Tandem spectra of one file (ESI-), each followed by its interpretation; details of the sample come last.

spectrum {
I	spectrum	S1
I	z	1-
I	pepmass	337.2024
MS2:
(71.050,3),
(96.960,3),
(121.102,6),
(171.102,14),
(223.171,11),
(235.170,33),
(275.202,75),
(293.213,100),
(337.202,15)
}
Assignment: C19H29O5-; most likely C19H30O5 as [M-H]-. No structure assigned. Energy setting: 27.5.

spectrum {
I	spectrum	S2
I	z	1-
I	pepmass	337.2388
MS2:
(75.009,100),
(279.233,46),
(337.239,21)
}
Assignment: Composition C20H33O4-; not identified further. Energy setting: 27.5.

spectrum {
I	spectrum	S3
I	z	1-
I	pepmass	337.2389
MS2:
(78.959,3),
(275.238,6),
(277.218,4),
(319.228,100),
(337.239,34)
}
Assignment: C20H33O4-; most likely C20H34O4 as [M-H]-. No structure assigned. Energy setting: 27.5.

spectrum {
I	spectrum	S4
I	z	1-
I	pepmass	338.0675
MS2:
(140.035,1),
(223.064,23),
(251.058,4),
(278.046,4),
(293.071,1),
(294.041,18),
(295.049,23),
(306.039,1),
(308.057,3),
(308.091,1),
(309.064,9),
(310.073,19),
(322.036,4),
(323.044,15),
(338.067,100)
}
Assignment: Composition C18H12NO6-; not identified further. Energy setting: 27.5.

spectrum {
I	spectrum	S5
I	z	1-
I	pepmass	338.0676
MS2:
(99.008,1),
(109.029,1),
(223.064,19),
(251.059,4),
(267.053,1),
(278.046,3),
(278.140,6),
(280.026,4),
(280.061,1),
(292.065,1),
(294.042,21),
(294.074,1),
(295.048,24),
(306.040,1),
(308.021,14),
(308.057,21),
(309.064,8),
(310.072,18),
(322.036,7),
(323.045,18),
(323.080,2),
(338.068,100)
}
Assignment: Composition C18H12NO6-; not identified further. Energy setting: 27.5.

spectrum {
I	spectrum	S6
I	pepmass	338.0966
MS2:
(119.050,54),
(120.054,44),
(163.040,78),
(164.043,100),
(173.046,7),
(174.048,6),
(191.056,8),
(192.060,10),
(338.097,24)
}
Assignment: No annotation. Energy setting: 27.5.

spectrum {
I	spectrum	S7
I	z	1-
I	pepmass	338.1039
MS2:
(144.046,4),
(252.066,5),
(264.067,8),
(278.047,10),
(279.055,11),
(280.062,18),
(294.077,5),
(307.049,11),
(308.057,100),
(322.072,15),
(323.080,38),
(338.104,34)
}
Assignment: Level 3: related to the [M-H]- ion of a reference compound, COc1ccc(C=CC(=O)c2ccc(N=C(C)O)cc2)cc1OC, with +O -H2 (+13.9793 Da). So [M-H]- of C19H17NO5. Likely change: CH2 oxidized to a carbonyl. The formula is firmer than the structure. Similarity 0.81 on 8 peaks. Energy setting: 27.5.

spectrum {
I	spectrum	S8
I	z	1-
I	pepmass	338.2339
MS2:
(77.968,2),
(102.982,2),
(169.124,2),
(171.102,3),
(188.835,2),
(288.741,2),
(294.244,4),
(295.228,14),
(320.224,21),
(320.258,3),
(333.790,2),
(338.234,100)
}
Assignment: Composition C19H32NO4-; not identified further. Energy setting: 27.5.

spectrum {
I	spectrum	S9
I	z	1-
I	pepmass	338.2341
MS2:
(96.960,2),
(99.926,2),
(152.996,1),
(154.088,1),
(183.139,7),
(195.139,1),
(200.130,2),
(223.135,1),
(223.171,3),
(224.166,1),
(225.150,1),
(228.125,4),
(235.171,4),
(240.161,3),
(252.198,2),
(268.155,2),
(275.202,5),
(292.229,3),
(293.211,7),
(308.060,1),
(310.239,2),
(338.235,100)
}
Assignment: Ion formula probably C19H32NO4-. Energy setting: 27.5.

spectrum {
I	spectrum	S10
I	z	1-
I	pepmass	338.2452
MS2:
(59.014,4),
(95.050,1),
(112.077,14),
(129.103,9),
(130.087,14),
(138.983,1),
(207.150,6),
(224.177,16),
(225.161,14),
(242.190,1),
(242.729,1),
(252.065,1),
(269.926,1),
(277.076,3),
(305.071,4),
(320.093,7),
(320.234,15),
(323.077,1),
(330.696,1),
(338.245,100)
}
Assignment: C18H32N3O3-; most likely C18H33N3O3 as [M-H]-. No structure assigned. Energy setting: 27.5.
Ranked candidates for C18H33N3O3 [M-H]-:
- 0.34 O=C1CCCCCNC(=O)CCCCCNC(=O)CCCCCN1
- 0.66 not listed

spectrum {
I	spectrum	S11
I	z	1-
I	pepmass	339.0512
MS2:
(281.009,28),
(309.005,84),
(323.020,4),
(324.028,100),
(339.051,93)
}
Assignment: C18H11O7-; most likely C18H12O7 as [M-H]-. No structure assigned. Energy setting: 27.5.

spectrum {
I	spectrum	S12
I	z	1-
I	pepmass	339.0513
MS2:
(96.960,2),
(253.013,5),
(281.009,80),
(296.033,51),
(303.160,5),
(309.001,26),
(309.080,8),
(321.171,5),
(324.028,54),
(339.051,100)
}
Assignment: C18H11O7-; most likely C18H12O7 as [M-H]-. No structure assigned. Energy setting: 27.5.

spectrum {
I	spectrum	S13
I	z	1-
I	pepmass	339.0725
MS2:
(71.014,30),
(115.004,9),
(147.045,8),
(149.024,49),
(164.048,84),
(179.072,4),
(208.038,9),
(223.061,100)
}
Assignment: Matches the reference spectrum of Sinapoyl malate. Formula C15H16O9, ion [M-H]-, structure COc1cc(C=CC(=O)OC(CC(=O)O)C(=O)O)cc(OC)c1O. Energy setting: 27.5.

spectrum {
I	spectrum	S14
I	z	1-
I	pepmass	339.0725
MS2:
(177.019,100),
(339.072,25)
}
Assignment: Composition C15H15O9-; not identified further. Energy setting: 27.5.

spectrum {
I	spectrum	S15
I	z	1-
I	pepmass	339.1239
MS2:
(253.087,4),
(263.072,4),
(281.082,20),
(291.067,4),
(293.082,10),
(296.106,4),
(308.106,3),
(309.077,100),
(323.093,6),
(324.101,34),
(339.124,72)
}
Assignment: C20H19O5-; most likely C20H20O5 as [M-H]-. No structure assigned. Energy setting: 27.5.

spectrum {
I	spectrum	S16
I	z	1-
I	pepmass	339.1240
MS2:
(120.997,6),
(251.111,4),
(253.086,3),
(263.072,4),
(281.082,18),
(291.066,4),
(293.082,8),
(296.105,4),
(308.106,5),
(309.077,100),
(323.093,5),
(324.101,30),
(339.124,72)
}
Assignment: C20H19O5-; most likely C20H20O5 as [M-H]-. No structure assigned. Energy setting: 27.5.

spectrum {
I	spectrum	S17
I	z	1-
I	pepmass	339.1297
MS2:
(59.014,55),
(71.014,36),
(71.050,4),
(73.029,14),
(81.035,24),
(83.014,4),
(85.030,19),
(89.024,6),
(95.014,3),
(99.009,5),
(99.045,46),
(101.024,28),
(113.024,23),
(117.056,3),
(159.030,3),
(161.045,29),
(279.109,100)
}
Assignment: C13H23O10-; most likely C11H20O8 as [M+CH3COO]-. No structure assigned. Energy setting: 27.5.

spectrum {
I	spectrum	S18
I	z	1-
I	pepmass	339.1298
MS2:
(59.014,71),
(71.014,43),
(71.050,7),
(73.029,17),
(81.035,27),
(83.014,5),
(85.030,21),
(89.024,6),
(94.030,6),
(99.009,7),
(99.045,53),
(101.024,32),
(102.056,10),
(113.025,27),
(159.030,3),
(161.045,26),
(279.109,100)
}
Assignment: C13H23O10-; most likely C11H20O8 as [M+CH3COO]-. No structure assigned. Energy setting: 27.5.

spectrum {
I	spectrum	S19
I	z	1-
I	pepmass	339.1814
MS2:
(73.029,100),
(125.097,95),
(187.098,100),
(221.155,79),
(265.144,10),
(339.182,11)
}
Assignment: Composition C18H27O6-; not identified further. Energy setting: 27.5.

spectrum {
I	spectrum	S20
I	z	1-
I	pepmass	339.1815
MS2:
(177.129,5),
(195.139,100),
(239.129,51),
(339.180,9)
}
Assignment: C18H27O6-; most likely C18H28O6 as [M-H]-. No structure assigned. Energy setting: 27.5.

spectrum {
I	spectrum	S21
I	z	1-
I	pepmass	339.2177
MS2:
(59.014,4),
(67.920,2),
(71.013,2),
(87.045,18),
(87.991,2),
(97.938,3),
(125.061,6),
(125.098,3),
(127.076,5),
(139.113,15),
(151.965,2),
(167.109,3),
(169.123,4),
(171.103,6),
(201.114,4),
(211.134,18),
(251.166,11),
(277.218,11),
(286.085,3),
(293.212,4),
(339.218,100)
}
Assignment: Composition C19H31O5-; not identified further. Energy setting: 27.5.

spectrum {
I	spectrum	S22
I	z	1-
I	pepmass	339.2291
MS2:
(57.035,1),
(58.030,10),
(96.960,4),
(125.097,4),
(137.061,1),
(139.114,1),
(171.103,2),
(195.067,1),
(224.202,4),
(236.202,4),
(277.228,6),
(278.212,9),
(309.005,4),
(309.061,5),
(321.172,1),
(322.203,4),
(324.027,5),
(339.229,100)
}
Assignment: Composition C18H31N2O4-; not identified further. Energy setting: 27.5.
Ranked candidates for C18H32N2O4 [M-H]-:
- 0.14 CC(NC(=O)C(N)CC(=O)O)C(O)CC1C2(C)CCC(C2)C1(C)C
- 0.04 CC12CCC(C1)C(C)(C)C2CCC(O)CNC(=O)C(N)CC(=O)O
- 0.82 not listed

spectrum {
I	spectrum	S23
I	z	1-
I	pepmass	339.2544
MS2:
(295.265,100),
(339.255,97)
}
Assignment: C20H35O4-; most likely C20H36O4 as [M-H]-. No structure assigned. Energy setting: 27.5.
Ranked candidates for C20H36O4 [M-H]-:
- 0.20 2,3-dioctylbut-2-enedioic acid, CCCCCCCCC(C(=O)O)=C(CCCCCCCC)C(=O)O
- 0.05 2,3-bis(6-methylheptyl)but-2-enedioic acid, CC(C)CCCCCC(C(=O)O)=C(CCCCCC(C)C)C(=O)O
- 0.75 not listed

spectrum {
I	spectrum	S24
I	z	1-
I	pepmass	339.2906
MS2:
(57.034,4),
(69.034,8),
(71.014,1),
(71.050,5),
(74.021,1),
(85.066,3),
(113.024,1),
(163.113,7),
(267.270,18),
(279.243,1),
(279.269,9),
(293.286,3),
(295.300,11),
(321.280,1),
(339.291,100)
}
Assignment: Composition C21H39O3-; not identified further. Energy setting: 27.5.

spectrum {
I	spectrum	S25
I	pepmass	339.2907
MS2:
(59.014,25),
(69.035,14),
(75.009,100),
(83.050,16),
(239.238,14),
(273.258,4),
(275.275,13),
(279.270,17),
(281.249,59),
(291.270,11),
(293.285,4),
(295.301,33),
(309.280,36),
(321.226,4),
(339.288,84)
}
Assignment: Unknown. Energy setting: 27.5.

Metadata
Species named by the depositors: Coptis chinensis
MS platform: Q Exactive
Title: Reference metabolome of Coptis chinensis, several tissues, redundant spectra removed
